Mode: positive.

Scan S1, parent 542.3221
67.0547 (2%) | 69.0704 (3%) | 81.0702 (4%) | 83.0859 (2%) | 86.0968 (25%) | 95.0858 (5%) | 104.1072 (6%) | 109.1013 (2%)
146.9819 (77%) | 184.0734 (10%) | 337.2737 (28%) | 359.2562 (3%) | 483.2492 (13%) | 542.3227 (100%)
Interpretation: Likely formula C26H50NO7P ([M+Na]+, ion C26H50NNaO7P+). Class: Glycerophospholipids. Eluted at 852 s.
Assigned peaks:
m/z 81.0702 C6H9+
m/z 86.0968 C5H12N+
m/z 95.0858 C7H11+
m/z 104.1072 C5H14NO+
m/z 146.9819 C2H5NaO4P+
m/z 337.2737 C21H37O3+
m/z 483.2492 C23H41NaO7P+
m/z 542.3227 precursor

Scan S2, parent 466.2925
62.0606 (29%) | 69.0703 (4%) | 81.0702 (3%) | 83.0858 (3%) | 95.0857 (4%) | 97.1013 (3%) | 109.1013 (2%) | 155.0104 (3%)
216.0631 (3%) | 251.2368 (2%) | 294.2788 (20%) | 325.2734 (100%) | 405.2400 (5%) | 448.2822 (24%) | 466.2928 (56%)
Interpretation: Fragments are those of a lysophosphatidylethanolamine. Mass fits LPE 17:1, C22H44NO7P, as [M+H]+. Eluted at 855 s.
Assigned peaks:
m/z 62.0606 C2H8NO+
m/z 95.0857 C7H11+
m/z 294.2788 C19H36NO+
m/z 325.2734 C20H37O3+
m/z 405.2400 C20H38O6P+
m/z 448.2822 C22H43NO6P+
m/z 466.2928 precursor

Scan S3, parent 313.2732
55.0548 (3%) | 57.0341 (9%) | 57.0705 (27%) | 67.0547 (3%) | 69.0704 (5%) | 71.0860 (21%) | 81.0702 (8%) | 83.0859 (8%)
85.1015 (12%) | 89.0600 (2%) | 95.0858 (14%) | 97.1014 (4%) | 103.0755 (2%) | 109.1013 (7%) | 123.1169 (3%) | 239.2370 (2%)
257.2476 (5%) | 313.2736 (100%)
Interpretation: Composition C19H37O3+; not identified further. Eluted at 856 s.
Assigned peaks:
m/z 55.0548 C4H7+
m/z 57.0341 C3H5O+
m/z 57.0705 C4H9+
m/z 67.0547 C5H7+
m/z 69.0704 C5H9+
m/z 71.0860 C5H11+
m/z 81.0702 C6H9+
m/z 83.0859 C6H11+
m/z 85.1015 C6H13+
m/z 95.0858 C7H11+
m/z 97.1014 C7H13+
m/z 103.0755 C5H11O2+
m/z 109.1013 C8H13+
m/z 123.1169 C9H15+
m/z 239.2370 C16H31O+
m/z 257.2476 C16H33O2+
m/z 313.2736 precursor

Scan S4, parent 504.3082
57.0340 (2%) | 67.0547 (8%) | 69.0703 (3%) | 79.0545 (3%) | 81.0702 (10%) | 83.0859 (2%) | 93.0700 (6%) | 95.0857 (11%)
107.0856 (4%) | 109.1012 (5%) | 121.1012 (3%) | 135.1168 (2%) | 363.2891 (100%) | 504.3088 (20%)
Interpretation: Fragments are those of a lysophosphatidylethanolamine. Mass fits LPE 20:3, C25H46NO7P, as [M+H]+. Eluted at 857 s.
Assigned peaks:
m/z 67.0547 C5H7+
m/z 81.0702 C6H9+
m/z 93.0700 C7H9+
m/z 95.0857 C7H11+
m/z 109.1012 C8H13+
m/z 363.2891 C23H39O3+
m/z 504.3088 precursor

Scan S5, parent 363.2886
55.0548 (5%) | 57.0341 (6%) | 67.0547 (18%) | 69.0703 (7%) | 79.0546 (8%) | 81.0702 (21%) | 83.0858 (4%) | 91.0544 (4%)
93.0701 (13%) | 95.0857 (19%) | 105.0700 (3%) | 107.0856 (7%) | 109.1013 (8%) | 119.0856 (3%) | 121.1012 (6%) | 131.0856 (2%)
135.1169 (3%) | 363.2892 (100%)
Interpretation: Composition C23H39O3+; not identified further. May be an in-source fragment of S4. Eluted at 858 s.
Assigned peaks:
m/z 55.0548 C4H7+
m/z 57.0341 C3H5O+
m/z 67.0547 C5H7+
m/z 69.0703 C5H9+
m/z 79.0546 C6H7+
m/z 81.0702 C6H9+
m/z 83.0858 C6H11+
m/z 91.0544 C7H7+
m/z 93.0701 C7H9+
m/z 95.0857 C7H11+
m/z 105.0700 C8H9+
m/z 107.0856 C8H11+
m/z 109.1013 C8H13+
m/z 119.0856 C9H11+
m/z 121.1012 C9H13+
m/z 131.0856 C10H11+
m/z 135.1169 C10H15+
m/z 363.2892 precursor

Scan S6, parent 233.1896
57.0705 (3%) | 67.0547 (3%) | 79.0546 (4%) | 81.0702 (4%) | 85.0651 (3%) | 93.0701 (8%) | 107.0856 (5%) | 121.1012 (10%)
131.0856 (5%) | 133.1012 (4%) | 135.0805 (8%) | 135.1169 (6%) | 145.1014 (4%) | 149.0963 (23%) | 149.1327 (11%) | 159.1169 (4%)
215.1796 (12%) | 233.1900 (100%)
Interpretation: Composition C16H25O+; not identified further. Class: Fatty Acyls. Eluted at 859 s.
Assigned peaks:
m/z 57.0705 C4H9+
m/z 67.0547 C5H7+
m/z 79.0546 C6H7+
m/z 81.0702 C6H9+
m/z 85.0651 C5H9O+
m/z 93.0701 C7H9+
m/z 107.0856 C8H11+
m/z 121.1012 C9H13+
m/z 131.0856 C10H11+
m/z 133.1012 C10H13+
m/z 135.0805 C9H11O+
m/z 135.1169 C10H15+
m/z 145.1014 C11H13+
m/z 149.0963 C10H13O+
m/z 149.1327 C11H17+
m/z 159.1169 C12H15+
m/z 215.1796 C16H23+
m/z 233.1900 precursor

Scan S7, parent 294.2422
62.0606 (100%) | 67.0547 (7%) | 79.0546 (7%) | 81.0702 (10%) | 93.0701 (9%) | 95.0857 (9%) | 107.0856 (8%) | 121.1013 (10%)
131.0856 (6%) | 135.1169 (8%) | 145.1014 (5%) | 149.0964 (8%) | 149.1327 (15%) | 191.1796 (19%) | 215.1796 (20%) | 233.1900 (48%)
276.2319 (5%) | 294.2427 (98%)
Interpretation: NAE 16:3, C18H31NO2, [M+H]+; N-acylethanolamine by its class-specific fragments. The chain is known only by its carbons and double bonds. Eluted at 860 s.
Assigned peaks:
m/z 62.0606 C2H8NO+
m/z 67.0547 C5H7+
m/z 79.0546 C6H7+
m/z 81.0702 C6H9+
m/z 93.0701 C7H9+
m/z 95.0857 C7H11+
m/z 107.0856 C8H11+
m/z 121.1013 C9H13+
m/z 131.0856 C10H11+
m/z 135.1169 C10H15+
m/z 145.1014 C11H13+
m/z 149.0964 C10H13O+
m/z 149.1327 C11H17+
m/z 191.1796 C14H23+
m/z 215.1796 C16H23+
m/z 233.1900 C16H25O+
m/z 276.2319 C18H30NO+
m/z 294.2427 precursor

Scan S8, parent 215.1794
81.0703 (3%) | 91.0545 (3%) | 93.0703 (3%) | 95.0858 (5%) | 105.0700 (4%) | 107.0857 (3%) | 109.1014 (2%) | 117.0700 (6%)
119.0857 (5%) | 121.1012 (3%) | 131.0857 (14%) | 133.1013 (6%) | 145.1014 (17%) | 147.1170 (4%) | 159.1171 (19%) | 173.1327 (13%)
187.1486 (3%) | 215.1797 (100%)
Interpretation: Composition C16H23+; not identified further. May be an in-source fragment of S7. Eluted at 861 s.
Assigned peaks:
m/z 81.0703 C6H9+
m/z 91.0545 C7H7+
m/z 93.0703 C7H9+
m/z 95.0858 C7H11+
m/z 105.0700 C8H9+
m/z 107.0857 C8H11+
m/z 109.1014 C8H13+
m/z 117.0700 C9H9+
m/z 119.0857 C9H11+
m/z 121.1012 C9H13+
m/z 131.0857 C10H11+
m/z 133.1013 C10H13+
m/z 145.1014 C11H13+
m/z 147.1170 C11H15+
m/z 159.1171 C12H15+
m/z 173.1327 C13H17+
m/z 187.1486 C14H19+
m/z 215.1797 precursor

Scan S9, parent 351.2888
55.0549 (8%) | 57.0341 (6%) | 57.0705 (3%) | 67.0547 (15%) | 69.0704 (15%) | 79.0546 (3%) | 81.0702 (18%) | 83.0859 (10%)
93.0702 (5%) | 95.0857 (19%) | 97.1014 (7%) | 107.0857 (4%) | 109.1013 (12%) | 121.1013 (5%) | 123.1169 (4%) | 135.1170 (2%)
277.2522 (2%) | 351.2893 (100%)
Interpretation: Composition C22H39O3+; not identified further. Eluted at 866 s.
Assigned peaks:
m/z 55.0549 C4H7+
m/z 57.0341 C3H5O+
m/z 57.0705 C4H9+
m/z 67.0547 C5H7+
m/z 69.0704 C5H9+
m/z 79.0546 C6H7+
m/z 81.0702 C6H9+
m/z 83.0859 C6H11+
m/z 93.0702 C7H9+
m/z 95.0857 C7H11+
m/z 97.1014 C7H13+
m/z 107.0857 C8H11+
m/z 109.1013 C8H13+
m/z 121.1013 C9H13+
m/z 123.1169 C9H15+
m/z 135.1170 C10H15+
m/z 277.2522 C19H33O+
m/z 351.2893 precursor

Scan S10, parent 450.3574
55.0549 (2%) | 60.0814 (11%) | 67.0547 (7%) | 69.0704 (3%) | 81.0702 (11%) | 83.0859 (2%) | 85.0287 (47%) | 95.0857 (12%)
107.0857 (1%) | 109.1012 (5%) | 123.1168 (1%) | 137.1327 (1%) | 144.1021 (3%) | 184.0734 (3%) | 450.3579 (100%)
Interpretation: Composition C27H48NO4+; not identified further. Eluted at 866 s.
Assigned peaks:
m/z 55.0549 C4H7+
m/z 60.0814 C3H10N+
m/z 67.0547 C5H7+
m/z 69.0704 C5H9+
m/z 81.0702 C6H9+
m/z 83.0859 C6H11+
m/z 85.0287 C4H5O2+
m/z 95.0857 C7H11+
m/z 109.1012 C8H13+
m/z 144.1021 C7H14NO2+
m/z 450.3579 precursor

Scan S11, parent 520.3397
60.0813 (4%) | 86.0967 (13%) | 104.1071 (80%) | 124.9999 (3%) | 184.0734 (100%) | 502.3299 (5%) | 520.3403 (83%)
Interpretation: [M+H]+ of LPC 18:2, C26H50NO7P (rule-based lipid annotation). Eluted at 868 s.
Assigned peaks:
m/z 86.0967 C5H12N+
m/z 104.1071 C5H14NO+
m/z 184.0734 C5H15NO4P+
m/z 502.3299 C26H49NO6P+
m/z 520.3403 precursor

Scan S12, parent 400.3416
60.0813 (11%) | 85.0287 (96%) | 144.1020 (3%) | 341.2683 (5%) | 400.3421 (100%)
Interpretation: Composition C23H46NO4+; not identified further. Class: Fatty Acyls. Eluted at 868 s.
Assigned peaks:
m/z 60.0813 C3H10N+
m/z 85.0287 C4H5O2+
m/z 341.2683 C20H37O4+
m/z 400.3421 precursor

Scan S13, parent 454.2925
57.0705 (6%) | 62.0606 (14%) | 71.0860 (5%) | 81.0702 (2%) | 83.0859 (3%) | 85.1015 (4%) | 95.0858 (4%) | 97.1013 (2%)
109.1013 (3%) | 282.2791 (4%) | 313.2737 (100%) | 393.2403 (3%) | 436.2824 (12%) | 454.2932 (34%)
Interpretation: lysophosphatidylethanolamine; LPE 16:0; C21H44NO7P; [M+H]+. Branching and the place of the chain on the backbone are not determined. Eluted at 873 s.
Assigned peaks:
m/z 57.0705 C4H9+
m/z 62.0606 C2H8NO+
m/z 71.0860 C5H11+
m/z 85.1015 C6H13+
m/z 95.0858 C7H11+
m/z 313.2737 C19H37O3+
m/z 436.2824 C21H43NO6P+
m/z 454.2932 precursor

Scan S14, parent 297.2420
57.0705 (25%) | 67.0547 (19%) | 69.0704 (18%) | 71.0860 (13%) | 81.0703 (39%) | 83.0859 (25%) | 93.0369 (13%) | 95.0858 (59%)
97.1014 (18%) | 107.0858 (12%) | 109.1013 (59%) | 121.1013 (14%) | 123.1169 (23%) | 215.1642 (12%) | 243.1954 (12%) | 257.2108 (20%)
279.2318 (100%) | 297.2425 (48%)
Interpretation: Composition C18H33O3+; not identified further. Eluted at 873 s.
Assigned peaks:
m/z 57.0705 C4H9+
m/z 67.0547 C5H7+
m/z 69.0704 C5H9+
m/z 71.0860 C5H11+
m/z 81.0703 C6H9+
m/z 83.0859 C6H11+
m/z 95.0858 C7H11+
m/z 97.1014 C7H13+
m/z 107.0858 C8H11+
m/z 109.1013 C8H13+
m/z 121.1013 C9H13+
m/z 123.1169 C9H15+
m/z 215.1642 C12H23O3+
m/z 243.1954 C14H27O3+
m/z 257.2108 C15H29O3+
m/z 279.2318 C18H31O2+
m/z 297.2425 precursor

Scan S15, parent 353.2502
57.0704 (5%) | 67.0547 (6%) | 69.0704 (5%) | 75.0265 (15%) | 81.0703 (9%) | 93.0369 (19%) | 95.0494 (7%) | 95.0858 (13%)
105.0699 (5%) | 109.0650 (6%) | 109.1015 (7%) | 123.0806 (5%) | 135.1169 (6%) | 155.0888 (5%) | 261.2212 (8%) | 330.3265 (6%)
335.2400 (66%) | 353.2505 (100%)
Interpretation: The ion is best explained as C21H37O2S+. Eluted at 873 s.
Assigned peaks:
m/z 57.0704 C4H9+
m/z 67.0547 C5H7+
m/z 69.0704 C5H9+
m/z 75.0265 C3H7S+
m/z 81.0703 C6H9+
m/z 93.0369 C3H9OS+
m/z 95.0494 C6H7O+
m/z 95.0858 C7H11+
m/z 105.0699 C8H9+
m/z 109.0650 C7H9O+
m/z 109.1015 C8H13+
m/z 123.0806 C8H11O+
m/z 135.1169 C10H15+
m/z 155.0888 C9H15S+
m/z 261.2212 C18H29O+
m/z 335.2400 C21H35OS+
m/z 353.2505 precursor

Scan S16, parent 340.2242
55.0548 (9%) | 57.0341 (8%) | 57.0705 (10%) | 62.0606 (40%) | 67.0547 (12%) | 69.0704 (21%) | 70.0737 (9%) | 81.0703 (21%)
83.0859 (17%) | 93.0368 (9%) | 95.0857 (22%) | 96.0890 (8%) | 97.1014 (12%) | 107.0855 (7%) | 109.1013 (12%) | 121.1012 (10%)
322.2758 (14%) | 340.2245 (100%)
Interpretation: Composition C20H31NNaO2+; not identified further. Another ion of the same compound would help confirm this. Eluted at 874 s.
Assigned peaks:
m/z 55.0548 C4H7+
m/z 57.0341 C3H5O+
m/z 57.0705 C4H9+
m/z 62.0606 C2H8NO+
m/z 67.0547 C5H7+
m/z 69.0704 C5H9+
m/z 81.0703 C6H9+
m/z 83.0859 C6H11+
m/z 95.0857 C7H11+
m/z 97.1014 C7H13+
m/z 107.0855 C8H11+
m/z 109.1013 C8H13+
m/z 121.1012 C9H13+
m/z 340.2245 precursor

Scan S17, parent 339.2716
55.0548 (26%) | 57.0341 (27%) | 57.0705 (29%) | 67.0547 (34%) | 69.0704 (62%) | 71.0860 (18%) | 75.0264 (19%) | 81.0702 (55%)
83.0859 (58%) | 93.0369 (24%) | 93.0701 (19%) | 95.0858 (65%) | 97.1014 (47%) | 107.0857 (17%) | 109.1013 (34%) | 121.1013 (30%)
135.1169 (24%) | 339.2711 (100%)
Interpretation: Formula only (level 4): ion C21H39OS+; adduct uncertain. Eluted at 875 s.
Assigned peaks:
m/z 55.0548 C4H7+
m/z 57.0341 C3H5O+
m/z 57.0705 C4H9+
m/z 67.0547 C5H7+
m/z 69.0704 C5H9+
m/z 71.0860 C5H11+
m/z 75.0264 C3H7S+
m/z 81.0702 C6H9+
m/z 83.0859 C6H11+
m/z 93.0369 C3H9OS+
m/z 93.0701 C7H9+
m/z 95.0858 C7H11+
m/z 97.1014 C7H13+
m/z 107.0857 C8H11+
m/z 109.1013 C8H13+
m/z 121.1013 C9H13+
m/z 135.1169 C10H15+
m/z 339.2711 precursor

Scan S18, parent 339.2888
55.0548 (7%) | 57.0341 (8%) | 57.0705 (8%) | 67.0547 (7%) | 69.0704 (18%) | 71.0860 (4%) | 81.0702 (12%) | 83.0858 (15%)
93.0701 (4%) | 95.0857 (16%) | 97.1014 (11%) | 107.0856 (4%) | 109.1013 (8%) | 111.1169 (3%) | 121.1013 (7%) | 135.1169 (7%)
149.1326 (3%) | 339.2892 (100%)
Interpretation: Composition C21H39O3+; not identified further. Class: Glycerolipids. Eluted at 877 s.
Assigned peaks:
m/z 55.0548 C4H7+
m/z 57.0341 C3H5O+
m/z 57.0705 C4H9+
m/z 67.0547 C5H7+
m/z 69.0704 C5H9+
m/z 71.0860 C5H11+
m/z 81.0702 C6H9+
m/z 83.0858 C6H11+
m/z 93.0701 C7H9+
m/z 95.0857 C7H11+
m/z 97.1014 C7H13+
m/z 107.0856 C8H11+
m/z 109.1013 C8H13+
m/z 111.1169 C8H15+
m/z 121.1013 C9H13+
m/z 135.1169 C10H15+
m/z 149.1326 C11H17+
m/z 339.2892 precursor

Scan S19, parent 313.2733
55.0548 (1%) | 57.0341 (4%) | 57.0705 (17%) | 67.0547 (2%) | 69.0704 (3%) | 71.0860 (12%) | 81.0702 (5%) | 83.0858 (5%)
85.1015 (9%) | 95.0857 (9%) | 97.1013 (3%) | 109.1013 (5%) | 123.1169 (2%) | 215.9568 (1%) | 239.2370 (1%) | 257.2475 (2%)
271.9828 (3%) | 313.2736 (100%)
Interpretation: Composition C19H37O3+; not identified further. Class: Glycerolipids. Eluted at 877 s.
Assigned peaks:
m/z 55.0548 C4H7+
m/z 57.0341 C3H5O+
m/z 57.0705 C4H9+
m/z 67.0547 C5H7+
m/z 69.0704 C5H9+
m/z 71.0860 C5H11+
m/z 81.0702 C6H9+
m/z 83.0858 C6H11+
m/z 85.1015 C6H13+
m/z 95.0857 C7H11+
m/z 97.1013 C7H13+
m/z 109.1013 C8H13+
m/z 123.1169 C9H15+
m/z 239.2370 C16H31O+
m/z 257.2475 C16H33O2+
m/z 313.2736 precursor

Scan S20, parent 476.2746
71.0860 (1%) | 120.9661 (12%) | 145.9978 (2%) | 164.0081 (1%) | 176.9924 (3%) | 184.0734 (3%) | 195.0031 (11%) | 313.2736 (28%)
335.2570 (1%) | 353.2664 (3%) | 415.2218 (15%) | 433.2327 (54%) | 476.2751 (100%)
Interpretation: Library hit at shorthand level: LPE 16:0 | C21H44NO7P | [M+Na]+. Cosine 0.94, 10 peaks. Eluted at 877 s.
Assigned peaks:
m/z 145.9978 C2H6NNaO3P+
m/z 164.0081 C2H8NNaO4P+
m/z 176.9924 C3H7NaO5P+
m/z 195.0031 C3H9NaO6P+
m/z 313.2736 C19H37O3+
m/z 335.2570 C19H36NaO3+
m/z 353.2664 C19H38NaO4+
m/z 415.2218 C19H37NaO6P+
m/z 433.2327 C19H39NaO7P+
m/z 476.2751 precursor

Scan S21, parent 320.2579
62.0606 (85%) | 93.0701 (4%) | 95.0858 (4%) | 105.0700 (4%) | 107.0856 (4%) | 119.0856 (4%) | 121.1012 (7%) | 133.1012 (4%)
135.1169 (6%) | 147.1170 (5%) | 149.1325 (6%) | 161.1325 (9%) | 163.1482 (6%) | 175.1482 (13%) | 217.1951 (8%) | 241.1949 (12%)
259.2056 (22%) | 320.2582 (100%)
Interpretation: [M+H]+ of NAE 18:4, C20H33NO2 (rule-based lipid annotation). Double-bond position and branching are not determined. Eluted at 879 s.
Assigned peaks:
m/z 62.0606 C2H8NO+
m/z 93.0701 C7H9+
m/z 95.0858 C7H11+
m/z 105.0700 C8H9+
m/z 107.0856 C8H11+
m/z 119.0856 C9H11+
m/z 121.1012 C9H13+
m/z 133.1012 C10H13+
m/z 135.1169 C10H15+
m/z 147.1170 C11H15+
m/z 149.1325 C11H17+
m/z 161.1325 C12H17+
m/z 163.1482 C12H19+
m/z 175.1482 C13H19+
m/z 217.1951 C16H25+
m/z 241.1949 C18H25+
m/z 259.2056 C18H27O+
m/z 320.2582 precursor

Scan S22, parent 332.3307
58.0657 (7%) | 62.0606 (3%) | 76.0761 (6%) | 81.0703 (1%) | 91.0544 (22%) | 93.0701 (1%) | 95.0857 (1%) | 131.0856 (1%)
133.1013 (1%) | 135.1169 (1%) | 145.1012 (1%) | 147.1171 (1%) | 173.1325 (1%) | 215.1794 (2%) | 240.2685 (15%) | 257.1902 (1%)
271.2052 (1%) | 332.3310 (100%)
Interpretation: Benzyl-dimethyl-tetradecylammonium, CCCCCCCCCCCCCC[N+](C)(C)Cc1ccccc1 or a close isomer (C23H42N, [M]+). Class: Benzene and substituted derivatives. Eluted at 879 s.
Candidates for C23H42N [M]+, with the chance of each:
Benzyl-dimethyl-tetradecylammonium, CCCCCCCCCCCCCC[N+](C)(C)Cc1ccccc1 0.92
not listed 0.08
Assigned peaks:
m/z 58.0657 C3H8N+
m/z 91.0544 C7H7+
m/z 240.2685 C16H34N+
m/z 332.3310 precursor

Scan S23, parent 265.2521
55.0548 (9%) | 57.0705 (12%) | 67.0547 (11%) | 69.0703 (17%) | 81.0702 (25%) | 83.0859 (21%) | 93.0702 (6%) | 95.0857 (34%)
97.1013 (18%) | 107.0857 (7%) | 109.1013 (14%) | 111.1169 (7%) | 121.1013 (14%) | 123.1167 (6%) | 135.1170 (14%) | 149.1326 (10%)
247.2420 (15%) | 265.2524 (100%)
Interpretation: FA 18:1, C18H34O2, [M+H-H2O]+ (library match). Compound class: fatty acid. Eluted at 882 s.
Assigned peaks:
m/z 55.0548 C4H7+
m/z 57.0705 C4H9+
m/z 67.0547 C5H7+
m/z 69.0703 C5H9+
m/z 81.0702 C6H9+
m/z 83.0859 C6H11+
m/z 93.0702 C7H9+
m/z 95.0857 C7H11+
m/z 97.1013 C7H13+
m/z 107.0857 C8H11+
m/z 109.1013 C8H13+
m/z 111.1169 C8H15+
m/z 121.1013 C9H13+
m/z 123.1167 C9H15+
m/z 135.1170 C10H15+
m/z 149.1326 C11H17+
m/z 247.2420 C18H31+
m/z 265.2524 precursor

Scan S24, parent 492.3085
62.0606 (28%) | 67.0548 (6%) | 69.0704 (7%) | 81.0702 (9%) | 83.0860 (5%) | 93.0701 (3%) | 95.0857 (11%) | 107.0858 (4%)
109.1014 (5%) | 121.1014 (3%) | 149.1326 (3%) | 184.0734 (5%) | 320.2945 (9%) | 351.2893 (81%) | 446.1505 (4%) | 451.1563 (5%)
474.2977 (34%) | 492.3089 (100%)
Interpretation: Composition C24H47NO7P+; not identified further. Class: Glycerophospholipids. Eluted at 885 s.
Assigned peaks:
m/z 62.0606 C2H8NO+
m/z 67.0548 C5H7+
m/z 69.0704 C5H9+
m/z 81.0702 C6H9+
m/z 83.0860 C6H11+
m/z 95.0857 C7H11+
m/z 107.0858 C8H11+
m/z 109.1014 C8H13+
m/z 121.1014 C9H13+
m/z 184.0734 C5H15NO4P+
m/z 320.2945 C21H38NO+
m/z 351.2893 C22H39O3+
m/z 474.2977 C24H45NO6P+
m/z 492.3089 precursor

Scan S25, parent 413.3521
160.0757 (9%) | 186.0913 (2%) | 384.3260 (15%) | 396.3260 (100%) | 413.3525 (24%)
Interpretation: Composition C27H45N2O+; not identified further. Eluted at 885 s.
Assigned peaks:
m/z 160.0757 C10H10NO+
m/z 384.3260 C26H42NO+
m/z 396.3260 C27H42NO+
m/z 413.3525 precursor

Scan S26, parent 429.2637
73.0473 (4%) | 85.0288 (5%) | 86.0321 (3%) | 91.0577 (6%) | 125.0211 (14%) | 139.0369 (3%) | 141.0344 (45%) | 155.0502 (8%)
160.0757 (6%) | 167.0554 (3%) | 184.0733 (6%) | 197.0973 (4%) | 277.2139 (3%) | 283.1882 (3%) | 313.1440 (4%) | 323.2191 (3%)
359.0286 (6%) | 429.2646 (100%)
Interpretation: No confident match or formula. Eluted at 886 s.

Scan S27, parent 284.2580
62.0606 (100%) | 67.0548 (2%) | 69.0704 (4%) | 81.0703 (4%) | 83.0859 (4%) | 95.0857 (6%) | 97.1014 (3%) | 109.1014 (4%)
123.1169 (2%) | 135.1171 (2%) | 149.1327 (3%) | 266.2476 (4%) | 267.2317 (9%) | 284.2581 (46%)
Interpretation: N-acylethanolamine; NAE 15:1; C17H33NO2; [M+H]+. Eluted at 888 s.
Assigned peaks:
m/z 62.0606 C2H8NO+
m/z 69.0704 C5H9+
m/z 81.0703 C6H9+
m/z 83.0859 C6H11+
m/z 95.0857 C7H11+
m/z 109.1014 C8H13+
m/z 267.2317 C17H31O2+
m/z 284.2581 precursor

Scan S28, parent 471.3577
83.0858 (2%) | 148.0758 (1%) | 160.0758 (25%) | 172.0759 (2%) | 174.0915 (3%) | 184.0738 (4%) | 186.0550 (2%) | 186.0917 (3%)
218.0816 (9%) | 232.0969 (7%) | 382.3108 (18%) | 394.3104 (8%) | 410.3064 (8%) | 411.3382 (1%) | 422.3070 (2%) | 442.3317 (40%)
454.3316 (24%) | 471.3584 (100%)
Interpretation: Composition C29H47N2O3+; not identified further. Eluted at 890 s.
Assigned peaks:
m/z 83.0858 C6H11+
m/z 160.0758 C10H10NO+
m/z 172.0759 C11H10NO+
m/z 174.0915 C11H12NO+
m/z 186.0550 C11H8NO2+
m/z 186.0917 C12H12NO+
m/z 218.0816 C12H12NO3+
m/z 232.0969 C13H14NO3+
m/z 382.3108 C26H40NO+
m/z 394.3104 C27H40NO+
m/z 410.3064 C27H40NO2+
m/z 442.3317 C28H44NO3+
m/z 454.3316 C29H44NO3+
m/z 471.3584 precursor

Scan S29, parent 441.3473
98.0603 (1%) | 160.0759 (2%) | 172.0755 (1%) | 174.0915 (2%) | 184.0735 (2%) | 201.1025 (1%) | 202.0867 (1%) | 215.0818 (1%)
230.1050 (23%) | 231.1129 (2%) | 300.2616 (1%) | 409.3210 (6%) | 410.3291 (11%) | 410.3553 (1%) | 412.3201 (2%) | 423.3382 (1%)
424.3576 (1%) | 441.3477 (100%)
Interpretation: Tentative composition C28H45N2O2+. Eluted at 890 s.
Assigned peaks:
m/z 160.0759 C10H10NO+
m/z 174.0915 C11H12NO+
m/z 215.0818 C12H11N2O2+
m/z 230.1050 C13H14N2O2+•
m/z 231.1129 C13H15N2O2+
m/z 409.3210 C27H41N2O+
m/z 410.3291 C27H42N2O+•
m/z 412.3201 C27H42NO2+
m/z 441.3477 precursor

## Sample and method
Sample origin: Caenorhabditis elegans
MS platform: Q Exactive HF
Strain: N2 (wild type)
Material: worm body (endo-metabolome)
Method: positive mode, MS2 top10
Genotype: wild type
Study: Serotonin biosynthesis and metabolism in C. elegans
MassIVE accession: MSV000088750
